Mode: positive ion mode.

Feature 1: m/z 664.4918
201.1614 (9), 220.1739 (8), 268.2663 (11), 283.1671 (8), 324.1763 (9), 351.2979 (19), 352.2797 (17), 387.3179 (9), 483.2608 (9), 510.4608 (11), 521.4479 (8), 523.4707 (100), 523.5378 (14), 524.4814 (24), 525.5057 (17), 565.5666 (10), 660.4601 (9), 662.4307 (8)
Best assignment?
Level 3: PE 30:0 | C35H70NO8P | [M+H]+. RT = 545 s.
Peak formulas, by exact mass: 283.1671: C12H28O5P+; 523.4707: C33H63O4+

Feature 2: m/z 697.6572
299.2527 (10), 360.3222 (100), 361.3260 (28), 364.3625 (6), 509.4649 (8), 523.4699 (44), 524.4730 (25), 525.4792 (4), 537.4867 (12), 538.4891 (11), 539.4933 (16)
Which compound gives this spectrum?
Composition C44H86N2NaO2+; not identified further. Another ion of the same compound would help confirm this. Confidence 0.98. RT = 555 s.
Peak formulas, by exact mass: 360.3222: C22H43NNaO+

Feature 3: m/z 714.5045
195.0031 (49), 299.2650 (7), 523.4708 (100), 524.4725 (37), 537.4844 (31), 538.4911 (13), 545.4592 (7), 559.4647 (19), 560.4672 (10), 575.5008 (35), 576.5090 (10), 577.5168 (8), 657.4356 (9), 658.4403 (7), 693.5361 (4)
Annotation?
Composition C37H74NNaO8P+; not identified further. Another ion of the same compound would help confirm this. Confidence 0.90. RT = 557 s.
Peak formulas, by exact mass: 195.0031: C3H9NaO6P+; 537.4844: C32H66NaO4+; 560.4672: C35H62NO4+; 575.5008: C35H68NaO4+; 576.5090: C33H71NO4P+; 577.5168: C35H70NaO4+; 658.4403: C33H66NNaO8P+

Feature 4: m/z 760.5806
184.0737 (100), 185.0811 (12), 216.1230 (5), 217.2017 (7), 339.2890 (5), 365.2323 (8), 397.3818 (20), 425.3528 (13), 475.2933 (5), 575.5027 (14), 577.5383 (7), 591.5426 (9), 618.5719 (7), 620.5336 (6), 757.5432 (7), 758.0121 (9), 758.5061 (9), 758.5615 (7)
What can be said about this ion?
[M+H]+ of PC 34:1, C42H82NO8P (rule-based lipid annotation). Only the total of carbons and double bonds is known. RT = 564 s.
Peak formulas, by exact mass: 184.0737: C5H15NO4P+; 185.0811: C9H13O4+; 216.1230: C10H18NO4+; 339.2890: C21H39O3+; 365.2323: C21H33O5+; 397.3818: C29H49+; 575.5027: C37H67O4+

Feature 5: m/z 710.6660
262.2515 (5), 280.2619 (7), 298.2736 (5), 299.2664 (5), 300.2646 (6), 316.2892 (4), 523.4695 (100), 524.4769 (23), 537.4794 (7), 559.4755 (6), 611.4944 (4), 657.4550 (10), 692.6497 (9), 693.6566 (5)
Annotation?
Composition C44H88NO5+; not identified further. Likely class: Sphingolipids. Confidence 0.92. RT = 567 s.
Peak formulas, by exact mass: 262.2515: C18H32N+; 280.2619: C18H34NO+; 298.2736: C18H36NO2+; 523.4695: C33H63O4+

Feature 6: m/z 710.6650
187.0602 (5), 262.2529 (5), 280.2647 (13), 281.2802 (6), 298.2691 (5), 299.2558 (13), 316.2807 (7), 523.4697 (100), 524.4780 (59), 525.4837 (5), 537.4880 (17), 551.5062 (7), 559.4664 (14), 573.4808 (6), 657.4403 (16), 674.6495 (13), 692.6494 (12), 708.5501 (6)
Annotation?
Composition C44H88NO5+; not identified further. Confidence 0.94. RT = 567 s.
Peak formulas, by exact mass: 187.0602: C8H11O5+; 262.2529: C18H32N+; 523.4697: C33H63O4+; 537.4880: C34H65O4+

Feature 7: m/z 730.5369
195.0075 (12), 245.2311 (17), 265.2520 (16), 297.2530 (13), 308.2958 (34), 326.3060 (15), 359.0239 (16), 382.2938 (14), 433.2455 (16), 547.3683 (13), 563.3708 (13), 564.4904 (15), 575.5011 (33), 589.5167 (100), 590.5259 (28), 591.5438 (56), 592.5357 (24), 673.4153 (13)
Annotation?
Composition C40H77NO8P+; not identified further. Likely class: Glycerophospholipids. Confidence 0.94. RT = 574 s.
Peak formulas, by exact mass: 265.2520: C18H33O+; 308.2958: C20H38NO+; 326.3060: C20H40NO2+; 382.2938: C22H40NO4+; 563.3708: C29H56O8P+; 575.5011: C37H67O4+; 589.5167: C38H69O4+; 590.5259: C34H73NO4P+

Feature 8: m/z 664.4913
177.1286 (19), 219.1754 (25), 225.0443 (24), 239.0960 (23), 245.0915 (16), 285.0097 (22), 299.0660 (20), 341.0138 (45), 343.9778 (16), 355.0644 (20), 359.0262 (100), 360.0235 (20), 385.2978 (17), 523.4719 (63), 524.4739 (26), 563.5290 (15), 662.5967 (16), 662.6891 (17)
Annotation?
Fragments are those of a phosphatidylethanolamine. Mass fits PE 30:0, C35H70NO8P, as [M+H]+. RT = 578 s.
Peak formulas, by exact mass: 523.4719: C33H63O4+

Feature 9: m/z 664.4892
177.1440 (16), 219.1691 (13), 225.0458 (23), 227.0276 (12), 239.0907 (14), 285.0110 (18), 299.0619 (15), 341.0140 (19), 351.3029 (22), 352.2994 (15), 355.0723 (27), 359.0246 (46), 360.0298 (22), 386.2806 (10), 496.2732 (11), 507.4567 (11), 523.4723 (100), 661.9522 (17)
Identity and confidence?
Fragments are those of a phosphatidylethanolamine. Mass fits PE 30:0, C35H70NO8P, as [M+H]+. Sum composition; the individual chains are not resolved. RT = 578 s.
Peak formulas, by exact mass: 239.0907: C12H15O5+; 352.2994: C25H38N+; 386.2806: C21H41NO3P+; 523.4723: C33H63O4+

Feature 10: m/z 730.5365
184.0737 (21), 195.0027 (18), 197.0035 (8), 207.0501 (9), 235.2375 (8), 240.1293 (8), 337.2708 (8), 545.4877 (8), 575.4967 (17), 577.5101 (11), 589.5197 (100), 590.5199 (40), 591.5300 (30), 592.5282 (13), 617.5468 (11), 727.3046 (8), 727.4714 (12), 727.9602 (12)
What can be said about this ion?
Composition C40H77NO8P+; not identified further. Likely class: Glycerophospholipids. Confidence 0.98. RT = 579 s.
Peak formulas, by exact mass: 184.0737: C5H15NO4P+; 589.5197: C38H69O4+; 592.5282: C37H70NO4+

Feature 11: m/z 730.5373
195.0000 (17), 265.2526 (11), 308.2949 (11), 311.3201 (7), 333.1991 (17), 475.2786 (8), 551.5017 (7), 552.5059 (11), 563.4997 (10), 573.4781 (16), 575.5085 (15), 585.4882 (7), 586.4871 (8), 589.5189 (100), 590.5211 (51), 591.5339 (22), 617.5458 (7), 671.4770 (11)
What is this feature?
Level 3: PE 35:2 | C40H76NO8P | [M+H]+. RT = 593 s.
Peak formulas, by exact mass: 265.2526: C18H33O+; 308.2949: C20H38NO+; 551.5017: C35H67O4+; 585.4882: C38H65O4+; 589.5189: C38H69O4+; 591.5339: C38H71O4+

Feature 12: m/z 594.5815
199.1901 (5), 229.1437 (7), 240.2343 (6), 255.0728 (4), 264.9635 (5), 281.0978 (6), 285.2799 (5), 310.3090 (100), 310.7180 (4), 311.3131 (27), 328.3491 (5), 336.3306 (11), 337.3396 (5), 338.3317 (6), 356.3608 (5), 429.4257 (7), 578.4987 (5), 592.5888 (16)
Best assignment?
Composition C38H76NO3+; not identified further. Likely class: Fatty Acyls. Confidence 0.90. RT = 607 s.
Peak formulas, by exact mass: 285.2799: C18H37O2+; 310.3090: C20H40NO+

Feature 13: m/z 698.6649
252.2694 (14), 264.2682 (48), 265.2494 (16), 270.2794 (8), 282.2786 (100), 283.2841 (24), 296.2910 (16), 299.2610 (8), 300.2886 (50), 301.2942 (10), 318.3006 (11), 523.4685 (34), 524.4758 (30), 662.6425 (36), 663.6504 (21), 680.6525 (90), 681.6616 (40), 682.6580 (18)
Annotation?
Likely formula C43H87NO5 ([M+H]+, ion C43H88NO5+). Confidence 0.96. RT = 608 s.
Peak formulas, by exact mass: 252.2694: C17H34N+; 264.2682: C18H34N+; 270.2794: C17H36NO+; 282.2786: C18H36NO+; 300.2886: C18H38NO2+; 318.3006: C18H40NO3+; 662.6425: C43H84NO3+; 680.6525: C43H86NO4+

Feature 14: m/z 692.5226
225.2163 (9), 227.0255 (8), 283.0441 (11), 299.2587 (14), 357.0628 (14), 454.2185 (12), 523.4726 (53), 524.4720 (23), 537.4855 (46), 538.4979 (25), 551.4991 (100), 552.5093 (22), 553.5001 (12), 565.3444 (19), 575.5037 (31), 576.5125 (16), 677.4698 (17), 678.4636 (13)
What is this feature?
Fragments are those of a phosphatidylethanolamine. Mass fits PE 32:0, C37H74NO8P, as [M+H]+. RT = 617 s.
Peak formulas, by exact mass: 299.2587: C18H35O3+; 523.4726: C33H63O4+; 537.4855: C34H65O4+; 576.5125: C33H71NO4P+

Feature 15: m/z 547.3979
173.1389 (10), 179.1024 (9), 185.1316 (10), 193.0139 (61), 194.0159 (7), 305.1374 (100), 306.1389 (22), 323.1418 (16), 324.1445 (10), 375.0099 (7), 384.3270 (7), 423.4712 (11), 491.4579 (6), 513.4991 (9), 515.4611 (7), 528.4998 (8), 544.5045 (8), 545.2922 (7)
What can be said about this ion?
Likely formula C33H54O6 ([M+H]+, ion C33H55O6+). Likely class: Benzene and substituted derivatives. Confidence 0.98. RT = 650 s.
Peak formulas, by exact mass: 185.1316: C14H17+; 193.0139: C9H5O5+; 305.1374: C17H21O5+
Structure candidates for C33H54O6 [M+H]+, most likely first: Tris(2-ethylhexyl)trimellitate, CCCCC(CC)COC(=O)c1ccc(C(=O)OCC(CC)CCCC)c(C(=O)OCC(CC)CCCC)c1 0.30; trioctyl benzene-1,2,4-tricarboxylate, CCCCCCCCOC(=O)c1ccc(C(=O)OCCCCCCCC)c(C(=O)OCCCCCCCC)c1 0.23; CCCCCC(C)COC(=O)c1ccc(C(=O)OCCC(C)CCCC)c(C(=O)OCCCCC(C)CC)c1 0.03; not listed 0.44

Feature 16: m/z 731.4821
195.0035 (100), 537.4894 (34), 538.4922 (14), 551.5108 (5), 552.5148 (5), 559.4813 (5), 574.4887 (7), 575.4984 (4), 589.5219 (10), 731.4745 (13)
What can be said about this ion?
Likely formula C37H73O10P ([M+Na]+, ion C37H73NaO10P+). Likely class: Glycerophospholipids. Confidence 0.93. RT = 725 s.
Peak formulas, by exact mass: 195.0035: C3H9NaO6P+; 537.4894: C34H65O4+; 575.4984: C35H68NaO4+; 731.4745: C37H73NaO10P+ precursor

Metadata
Instrument: maXis
Run details: method: C18 reversed phase, ESI, maXis Q-TOF; run type: blank
Data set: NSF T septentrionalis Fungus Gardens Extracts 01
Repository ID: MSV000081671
